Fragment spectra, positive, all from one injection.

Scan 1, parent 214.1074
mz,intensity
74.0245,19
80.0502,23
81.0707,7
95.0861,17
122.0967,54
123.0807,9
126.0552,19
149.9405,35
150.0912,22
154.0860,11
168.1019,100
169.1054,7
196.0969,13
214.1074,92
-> [M+H]+, C10H15NO4, C=C(C)C1CNC(C(=O)O)C1CC(=O)O, kainic acid [level 2]. Class: Organic acids and derivatives > Carboxylic acids and derivatives. Eluted at 133 s.
Assigned peaks: 214.1074 C10H16NO4+ precursor; 196.0969 C10H14NO3+ (loss of H2O); 168.1019 C9H14NO2+ (loss of CH2O2); 154.0860 C8H12NO2+ (loss of C2H4O2); 150.0912 C9H12NO+ (loss of CH2O2 + H2O); 126.0552 C6H8NO2+ (loss of C4H8O2); 122.0967 C8H12N+ (loss of C2H4O4); 95.0861 C7H11+; 81.0707 C6H9+; 80.0502 C5H6N+; 74.0245 C2H4NO2+

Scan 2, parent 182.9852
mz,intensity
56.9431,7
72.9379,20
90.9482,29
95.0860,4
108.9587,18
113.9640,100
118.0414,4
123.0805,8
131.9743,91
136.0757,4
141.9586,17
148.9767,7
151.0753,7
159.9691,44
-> Not annotated. Eluted at 153 s.

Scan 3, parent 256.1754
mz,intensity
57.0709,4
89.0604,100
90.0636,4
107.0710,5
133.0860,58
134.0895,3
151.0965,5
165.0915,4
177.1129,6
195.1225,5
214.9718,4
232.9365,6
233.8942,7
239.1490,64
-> C10H22O6, seen as [M+NH4]+; assigned to pentaethylene glycol, OCCOCCOCCOCCOCCO. Class: Organooxygen compounds. Eluted at 180 s.
Possible structures for C10H22O6 [M+NH4]+ (probability): pentaethylene glycol, OCCOCCOCCOCCOCCO (0.90); other (0.10)
Assigned peaks: 239.1490 C10H23O6+ (loss of NH3); 195.1225 C8H19O5+ (loss of C2H7NO); 177.1129 C8H17O4+ (loss of C2H9NO2); 151.0965 C6H15O4+; 133.0860 C6H13O3+; 107.0710 C4H11O3+; 89.0604 C4H9O2+

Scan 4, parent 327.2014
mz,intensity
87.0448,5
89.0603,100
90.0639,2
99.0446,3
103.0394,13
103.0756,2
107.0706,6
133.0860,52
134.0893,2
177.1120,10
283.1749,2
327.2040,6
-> C14H30O8, seen as [M+H]+; assigned to heptaethylene glycol, OCCOCCOCCOCCOCCOCCOCCO. Eluted at 219 s.
Possible structures for C14H30O8 [M+H]+ (probability): heptaethylene glycol, OCCOCCOCCOCCOCCOCCOCCO (0.96); other (0.04)
Assigned peaks: 327.2040 C14H31O8+ precursor; 177.1120 C8H17O4+; 133.0860 C6H13O3+; 107.0706 C4H11O3+; 103.0394 C4H7O3+; 89.0603 C4H9O2+; 87.0448 C4H7O2+

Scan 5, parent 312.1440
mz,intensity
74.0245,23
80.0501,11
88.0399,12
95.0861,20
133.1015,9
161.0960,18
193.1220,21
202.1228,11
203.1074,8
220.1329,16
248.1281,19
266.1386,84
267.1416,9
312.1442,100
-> Neutral formula C15H21NO6 ([M+H]+); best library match 3-Pyrrolidineacetic acid, 2-carboxy-4-[(1Z,3E,5R)-5-carboxy-1-methyl-1,3-hexadien-1-yl]-, (2S,3S,4S)-, SMILES CC(=CC=CC(C)C(=O)O)C1CNC(C(=O)O)C1CC(=O)O. Class: Carboxylic acids and derivatives. Eluted at 222 s.
Assigned peaks: 312.1442 C15H22NO6+ precursor; 266.1386 C14H20NO4+ (loss of CH2O2); 248.1281 C14H18NO3+ (loss of CH2O2 + H2O); 220.1329 C13H18NO2+ (loss of C2H4O4); 203.1074 C13H15O2+; 202.1228 C13H16NO+; 193.1220 C12H17O2+; 161.0960 C11H13O+; 133.1015 C10H13+; 95.0861 C7H11+; 88.0399 C3H6NO2+; 80.0501 C5H6N+; 74.0245 C2H4NO2+

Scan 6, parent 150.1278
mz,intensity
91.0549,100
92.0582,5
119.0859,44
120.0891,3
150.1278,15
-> The ion is C10H16N+. Class: Benzene and substituted derivatives. Eluted at 228 s.
Assigned peaks: 150.1278 C10H16N+ precursor; 119.0859 C9H11+ (loss of CH5N); 91.0549 C7H7+ (loss of C3H9N)

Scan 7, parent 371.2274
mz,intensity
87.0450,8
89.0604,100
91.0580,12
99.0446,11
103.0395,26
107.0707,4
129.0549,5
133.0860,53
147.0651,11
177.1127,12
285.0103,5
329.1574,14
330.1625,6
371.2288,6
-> The ion is C16H35O9+. Class: Organooxygen compounds. Eluted at 234 s.
Assigned peaks: 371.2288 C16H35O9+ precursor; 177.1127 C8H17O4+; 147.0651 C6H11O4+; 133.0860 C6H13O3+; 129.0549 C6H9O3+; 103.0395 C4H7O3+; 99.0446 C5H7O2+; 89.0604 C4H9O2+; 87.0450 C4H7O2+

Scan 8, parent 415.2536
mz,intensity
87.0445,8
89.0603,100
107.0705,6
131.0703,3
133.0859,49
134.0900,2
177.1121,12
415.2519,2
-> Level 3: C18H38O10 | [M+H]+ | Nonaethylene glycol or isomer | C(COCCO)OCCOCCOCCOCCOCCOCCOCCO. Eluted at 235 s.
Assigned peaks: 415.2519 C18H39O10+ precursor; 177.1121 C8H17O4+; 133.0859 C6H13O3+; 131.0703 C6H11O3+; 107.0705 C4H11O3+; 89.0603 C4H9O2+; 87.0445 C4H7O2+

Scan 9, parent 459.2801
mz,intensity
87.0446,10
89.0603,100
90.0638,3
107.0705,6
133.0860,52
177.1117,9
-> C20H42O11, seen as [M+H]+; assigned to decaethylene glycol, OCCOCCOCCOCCOCCOCCOCCOCCOCCOCCO. Class: Organooxygen compounds. Eluted at 246 s.
Possible structures for C20H42O11 [M+H]+ (probability): decaethylene glycol, OCCOCCOCCOCCOCCOCCOCCOCCOCCOCCO (0.91); other (0.09)
Assigned peaks: 177.1117 C8H17O4+; 133.0860 C6H13O3+; 107.0705 C4H11O3+; 89.0603 C4H9O2+; 87.0446 C4H7O2+

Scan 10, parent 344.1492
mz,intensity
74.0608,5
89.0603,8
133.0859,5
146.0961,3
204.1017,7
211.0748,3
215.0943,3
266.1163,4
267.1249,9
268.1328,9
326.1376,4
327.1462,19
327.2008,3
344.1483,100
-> The ion is C19H22NO5+. Eluted at 254 s.
Assigned peaks: 344.1483 C19H22NO5+ precursor; 326.1376 C19H20NO4+ (loss of H2O); 268.1328 C17H18NO2+ (loss of C2H4O3); 267.1249 C14H19O5+ (loss of C5H3N); 211.0748 C14H11O2+; 204.1017 C12H14NO2+; 146.0961 C10H12N+; 74.0608 C3H8NO+

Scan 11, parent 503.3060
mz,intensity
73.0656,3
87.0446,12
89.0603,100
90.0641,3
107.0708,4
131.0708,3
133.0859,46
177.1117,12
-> [M+H]+ of undecaethylene glycol (C22H46O12); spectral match. C(COCCOCCOCCOCCOCCOCCOCCOCCOCCO)OCCO. Eluted at 256 s.
Assigned peaks: 177.1117 C8H17O4+; 133.0859 C6H13O3+; 131.0708 C6H11O3+; 107.0708 C4H11O3+; 89.0603 C4H9O2+; 87.0446 C4H7O2+

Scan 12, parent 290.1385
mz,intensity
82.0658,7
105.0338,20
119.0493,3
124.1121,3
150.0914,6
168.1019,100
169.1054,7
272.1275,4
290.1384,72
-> Putatively Benzoylecgonine (C16H19NO4, [M+H]+): CN1C2CCC1C(C(=O)O)C(OC(=O)c1ccccc1)C2. Belongs to Benzenoids > Benzene and substituted derivatives. Eluted at 256 s.
Assigned peaks: 290.1384 C16H20NO4+ precursor; 272.1275 C16H18NO3+ (loss of H2O); 168.1019 C9H14NO2+; 150.0914 C9H12NO+; 124.1121 C8H14N+; 119.0493 C8H7O+; 105.0338 C7H5O+ benzoyl; 82.0658 C5H8N+

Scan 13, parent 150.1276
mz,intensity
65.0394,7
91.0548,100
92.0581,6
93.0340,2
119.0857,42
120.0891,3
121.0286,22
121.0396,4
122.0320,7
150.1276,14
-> The ion is C10H16N+. Class: Benzene and substituted derivatives. Eluted at 259 s.
Assigned peaks: 150.1276 C10H16N+ precursor; 119.0857 C9H11+ (loss of CH5N); 91.0548 C7H7+ (loss of C3H9N); 65.0394 C5H5+ (loss of C5H11N)

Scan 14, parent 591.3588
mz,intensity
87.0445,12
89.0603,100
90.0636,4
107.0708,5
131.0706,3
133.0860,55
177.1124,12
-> Tentative: HO-PEG13-OH (C26H54O14, [M+H]+), O(CCOCCOCCO)CCOCCOCCOCCOCCOCCOCCOCCOCCOCCO, or a close isomer. Eluted at 272 s.
Assigned peaks: 177.1124 C8H17O4+; 133.0860 C6H13O3+; 131.0706 C6H11O3+; 89.0603 C4H9O2+; 87.0445 C4H7O2+

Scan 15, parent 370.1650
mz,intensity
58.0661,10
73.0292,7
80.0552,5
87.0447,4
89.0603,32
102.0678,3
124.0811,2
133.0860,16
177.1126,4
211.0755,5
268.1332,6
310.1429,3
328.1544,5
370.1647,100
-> Diacetylmorphine (Heroin), CC(=O)Oc1ccc2c3c1OC1C(OC(C)=O)C=CC4C(C2)N(C)CCC341 or a close isomer (C21H23NO5, [M+H]+). Eluted at 298 s.
Possible structures for C21H23NO5 [M+H]+ (probability): Diacetylmorphine (Heroin), CC(=O)Oc1ccc2c3c1OC1C(OC(C)=O)C=CC4C(C2)N(C)CCC341 (0.24); other (0.76)
Assigned peaks: 370.1647 C21H24NO5+ precursor; 328.1544 C19H22NO4+ (loss of C2H2O); 310.1429 C19H20NO3+ (loss of C2H4O2); 268.1332 C17H18NO2+; 211.0755 C14H11O2+; 87.0447 C4H7O2+; 73.0292 C3H5O2+; 58.0661 C3H8N+

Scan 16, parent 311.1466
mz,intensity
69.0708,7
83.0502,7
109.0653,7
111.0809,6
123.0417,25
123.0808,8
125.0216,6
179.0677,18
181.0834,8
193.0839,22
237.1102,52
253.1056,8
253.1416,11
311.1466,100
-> Likely formula C14H24O6 ([M+Na]+, ion C14H24NaO6+). Eluted at 309 s.
Assigned peaks: 311.1466 C14H24NaO6+ precursor; 237.1102 C11H18NaO4+ (loss of C3H6O2); 193.0839 C9H14NaO3+; 181.0834 C8H14NaO3+; 179.0677 C8H12NaO3+; 125.0216 C4H6NaO3+; 123.0417 C5H8NaO2+; 111.0809 C7H11O+; 109.0653 C7H9O+; 83.0502 C5H7O+; 69.0708 C5H9+

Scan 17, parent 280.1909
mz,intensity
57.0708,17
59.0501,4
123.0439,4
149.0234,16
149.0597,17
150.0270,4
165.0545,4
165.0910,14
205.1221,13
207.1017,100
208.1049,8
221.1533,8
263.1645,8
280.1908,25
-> The ion is C16H26NO3+. Eluted at 320 s.
Assigned peaks: 280.1908 C16H26NO3+ precursor; 263.1645 C16H23O3+ (loss of NH3); 221.1533 C14H21O2+ (loss of C2H5NO); 207.1017 C12H15O3+ (loss of C4H11N); 205.1221 C13H17O2+ (loss of C3H9NO); 165.0910 C10H13O2+; 165.0545 C9H9O3+; 149.0597 C9H9O2+; 149.0234 C8H5O3+; 59.0501 C3H7O+; 57.0708 C4H9+

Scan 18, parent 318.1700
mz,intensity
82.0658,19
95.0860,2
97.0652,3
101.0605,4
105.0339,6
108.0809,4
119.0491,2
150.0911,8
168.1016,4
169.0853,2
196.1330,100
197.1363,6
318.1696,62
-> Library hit: cocaethylene; C18H23NO4; [M+H]+; CCOC(=O)C1C(OC(=O)c2ccccc2)CC2CCC1N2C. Eluted at 343 s.
Assigned peaks: 318.1696 C18H24NO4+ precursor; 196.1330 C11H18NO2+; 168.1016 C9H14NO2+; 150.0911 C9H12NO+; 119.0491 C8H7O+; 108.0809 C7H10N+; 105.0339 C7H5O+ benzoyl; 82.0658 C5H8N+

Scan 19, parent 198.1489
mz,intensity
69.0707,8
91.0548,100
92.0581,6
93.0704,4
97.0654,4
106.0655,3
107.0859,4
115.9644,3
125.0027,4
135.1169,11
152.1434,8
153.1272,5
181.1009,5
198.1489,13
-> The ion is C11H20NO2+. Eluted at 350 s.
Assigned peaks: 198.1489 C11H20NO2+ precursor; 153.1272 C10H17O+ (loss of CH3NO); 152.1434 C10H18N+ (loss of CH2O2); 107.0859 C8H11+ (loss of C3H9NO2); 93.0704 C7H9+; 91.0548 C7H7+; 69.0707 C5H9+

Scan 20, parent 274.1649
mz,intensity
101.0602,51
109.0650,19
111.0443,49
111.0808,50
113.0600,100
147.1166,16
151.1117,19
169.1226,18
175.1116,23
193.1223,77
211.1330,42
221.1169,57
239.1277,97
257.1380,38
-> Likely formula C13H20O5 ([M+NH4]+, ion C13H24NO5+). Eluted at 362 s.
Possible structures for C13H20O5 [M+NH4]+ (probability): CC1CC(C)(C2OC(=O)C(C)C(O)C2C)OC1=O (0.37); CC(=O)C1(C)CC2(O)CC(C)(C(C)=O)OC2(C)O1 (0.08); other (0.55)
Assigned peaks: 257.1380 C13H21O5+ (loss of NH3); 239.1277 C13H19O4+ (loss of H2O + NH3); 221.1169 C13H17O3+ (loss of 2 H2O + NH3); 211.1330 C12H19O3+ (loss of CH5NO2); 193.1223 C12H17O2+ (loss of CH7NO3); 175.1116 C12H15O+ (loss of CH9NO4); 169.1226 C10H17O2+; 151.1117 C10H15O+; 147.1166 C11H15+; 113.0600 C6H9O2+; 111.0808 C7H11O+; 111.0443 C6H7O2+; 109.0650 C7H9O+; 101.0602 C5H9O2+

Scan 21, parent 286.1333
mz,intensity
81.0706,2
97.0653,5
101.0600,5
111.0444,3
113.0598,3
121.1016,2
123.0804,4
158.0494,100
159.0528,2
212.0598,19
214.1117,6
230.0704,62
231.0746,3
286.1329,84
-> Likely formula C11H19N5O2S ([M+H]+, ion C11H20N5O2S+). Class: Triazines. Eluted at 419 s.
Possible structures for C11H19N5O2S [M+H]+ (probability): CSc1nc(NCCC(=O)O)nc(NC(C)(C)C)n1 (in silico) (0.06); CNc1nc(NC(C)(C)C)nc(SCCC(=O)O)n1 (0.06); other (0.88)
Assigned peaks: 286.1329 C11H20N5O2S+ precursor; 230.0704 C7H12N5O2S+ (loss of C4H8); 212.0598 C7H10N5OS+ (loss of C4H10O); 101.0600 C5H9O2+; 97.0653 C6H9O+

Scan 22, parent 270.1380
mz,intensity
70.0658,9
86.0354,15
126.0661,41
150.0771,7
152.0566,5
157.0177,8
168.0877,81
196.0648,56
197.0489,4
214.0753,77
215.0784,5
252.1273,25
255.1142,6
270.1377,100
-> Likely formula C11H19N5OS ([M+H]+, ion C11H20N5OS+). Eluted at 449 s.
Possible structures for C11H19N5OS [M+H]+ (probability): CS(=O)c1nc(NC2CC2)nc(NC(C)(C)C)n1 (0.49); other (0.51)
Assigned peaks: 270.1377 C11H20N5OS+ precursor; 252.1273 C11H18N5S+ (loss of H2O); 214.0753 C7H12N5OS+ (loss of C4H8); 197.0489 C7H9N4OS+ (loss of C4H11N); 196.0648 C7H10N5S+ (loss of C4H10O); 168.0877 C6H10N5O+; 157.0177 C4H5N4OS+; 152.0566 C5H6N5O+; 150.0771 C6H8N5+; 126.0661 C5H8N3O+; 70.0658 C4H8N+

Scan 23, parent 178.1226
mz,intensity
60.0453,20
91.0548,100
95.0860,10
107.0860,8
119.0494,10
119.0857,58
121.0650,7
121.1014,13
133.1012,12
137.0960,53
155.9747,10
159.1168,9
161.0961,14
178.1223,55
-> The ion is C11H16NO+. Eluted at 486 s.
Assigned peaks: 178.1223 C11H16NO+ precursor; 161.0961 C11H13O+ (loss of NH3); 133.1012 C10H13+ (loss of CH3NO); 121.0650 C8H9O+ (loss of C3H7N); 119.0857 C9H11+ (loss of C2H5NO); 119.0494 C8H7O+ (loss of C3H9N); 107.0860 C8H11+ (loss of C3H5NO); 95.0860 C7H11+ (loss of C4H5NO); 91.0548 C7H7+ (loss of C4H9NO); 60.0453 C2H6NO+

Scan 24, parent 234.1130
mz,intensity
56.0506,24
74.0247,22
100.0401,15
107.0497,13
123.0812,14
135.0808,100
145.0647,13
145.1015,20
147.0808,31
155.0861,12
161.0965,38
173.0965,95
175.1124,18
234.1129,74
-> Likely formula C13H15NO3 ([M+H]+, ion C13H16NO3+). Eluted at 512 s.
Assigned peaks: 234.1129 C13H16NO3+ precursor; 175.1124 C12H15O+ (loss of CHNO2); 173.0965 C12H13O+ (loss of CH3NO2); 161.0965 C11H13O+ (loss of C2H3NO2); 155.0861 C12H11+ (loss of CH5NO3); 147.0808 C10H11O+ (loss of C3H5NO2); 145.1015 C11H13+ (loss of C2H3NO3); 145.0647 C10H9O+ (loss of C3H7NO2); 135.0808 C9H11O+ (loss of C4H5NO2); 107.0497 C7H7O+; 100.0401 C4H6NO2+; 74.0247 C2H4NO2+; 56.0506 C3H6N+

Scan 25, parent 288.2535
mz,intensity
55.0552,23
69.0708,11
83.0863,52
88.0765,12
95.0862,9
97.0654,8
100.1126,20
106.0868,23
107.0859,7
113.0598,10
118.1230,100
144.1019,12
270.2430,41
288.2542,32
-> Likely formula C16H33NO3 ([M+H]+, ion C16H34NO3+). Eluted at 537 s.
Assigned peaks: 288.2542 C16H34NO3+ precursor; 270.2430 C16H32NO2+ (loss of H2O); 144.1019 C7H14NO2+; 118.1230 C6H16NO+; 113.0598 C6H9O2+; 107.0859 C8H11+; 106.0868 C4H12NO2+; 100.1126 C6H14N+; 97.0654 C6H9O+; 95.0862 C7H11+; 88.0765 C4H10NO+; 83.0863 C6H11+; 69.0708 C5H9+; 55.0552 C4H7+

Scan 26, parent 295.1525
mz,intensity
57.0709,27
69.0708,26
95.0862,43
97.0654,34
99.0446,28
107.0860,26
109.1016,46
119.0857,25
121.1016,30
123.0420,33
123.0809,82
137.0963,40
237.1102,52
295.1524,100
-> Likely formula C14H24O5 ([M+Na]+, ion C14H24NaO5+). Eluted at 540 s.
Assigned peaks: 295.1524 C14H24NaO5+ precursor; 237.1102 C11H18NaO4+ (loss of C3H6O); 123.0420 C5H8NaO2+; 119.0857 C9H11+; 109.1016 C8H13+; 107.0860 C8H11+; 99.0446 C5H7O2+; 97.0654 C6H9O+; 95.0862 C7H11+; 69.0708 C5H9+; 57.0709 C4H9+

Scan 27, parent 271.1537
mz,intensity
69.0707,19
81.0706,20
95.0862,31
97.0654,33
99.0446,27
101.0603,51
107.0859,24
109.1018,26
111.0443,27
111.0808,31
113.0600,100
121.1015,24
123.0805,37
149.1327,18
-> Likely formula C14H22O5 ([M+H]+, ion C14H23O5+). Eluted at 544 s.
Assigned peaks: 149.1327 C11H17+; 113.0600 C6H9O2+; 111.0808 C7H11O+; 111.0443 C6H7O2+; 109.1018 C8H13+; 107.0859 C8H11+; 101.0603 C5H9O2+; 99.0446 C5H7O2+; 97.0654 C6H9O+; 95.0862 C7H11+; 81.0706 C6H9+; 69.0707 C5H9+

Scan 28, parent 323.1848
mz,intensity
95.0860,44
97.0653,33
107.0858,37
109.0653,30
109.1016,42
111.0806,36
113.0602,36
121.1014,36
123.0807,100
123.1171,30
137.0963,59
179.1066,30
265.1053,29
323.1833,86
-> The ion is C18H27O5+. Another ion of the same compound would help confirm this. Eluted at 556 s.
Assigned peaks: 323.1833 C18H27O5+ precursor; 265.1053 C14H17O5+ (loss of C4H10); 179.1066 C11H15O2+; 113.0602 C6H9O2+; 111.0806 C7H11O+; 109.1016 C8H13+; 109.0653 C7H9O+; 107.0858 C8H11+; 97.0653 C6H9O+; 95.0860 C7H11+

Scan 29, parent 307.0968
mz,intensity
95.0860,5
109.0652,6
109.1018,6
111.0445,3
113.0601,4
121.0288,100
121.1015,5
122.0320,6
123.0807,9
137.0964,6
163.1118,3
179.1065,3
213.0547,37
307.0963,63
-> Likely formula C19H14O4 ([M+H]+, ion C19H15O4+). Class: Benzene and substituted derivatives. Eluted at 563 s.
Possible structures for C19H14O4 [M+H]+ (probability): O=C(c1ccc(O)cc1)c1ccc(O)cc1-c1ccc(O)cc1 (0.11); [4-(4-hydroxyphenoxy)phenyl]-(4-hydroxyphenyl)methanone, O=C(c1ccc(O)cc1)c1ccc(Oc2ccc(O)cc2)cc1 (0.04); O=C(c1ccc(O)cc1)c1ccc(O)c(-c2ccc(O)cc2)c1 (0.03); other (0.82)
Assigned peaks: 307.0963 C19H15O4+ precursor; 213.0547 C13H9O3+ (loss of C6H6O); 121.0288 C7H5O2+; 109.0652 C7H9O+

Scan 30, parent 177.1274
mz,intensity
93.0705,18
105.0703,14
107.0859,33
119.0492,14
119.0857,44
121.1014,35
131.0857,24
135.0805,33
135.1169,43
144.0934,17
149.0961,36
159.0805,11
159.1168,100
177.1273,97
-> The ion is C12H17O+. Eluted at 570 s.
Assigned peaks: 177.1273 C12H17O+ precursor; 159.1168 C12H15+ (loss of H2O); 149.0961 C10H13O+ (loss of C2H4); 135.0805 C9H11O+ (loss of C3H6); 131.0857 C10H11+ (loss of C2H6O); 119.0857 C9H11+ (loss of C3H6O); 119.0492 C8H7O+ (loss of C4H10); 107.0859 C8H11+ (loss of C4H6O); 105.0703 C8H9+ (loss of C4H8O); 93.0705 C7H9+ (loss of C5H8O)

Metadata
MS platform: Q Exactive
Sample metadata: run type: blank; method: Pos mode, MS2
Dataset: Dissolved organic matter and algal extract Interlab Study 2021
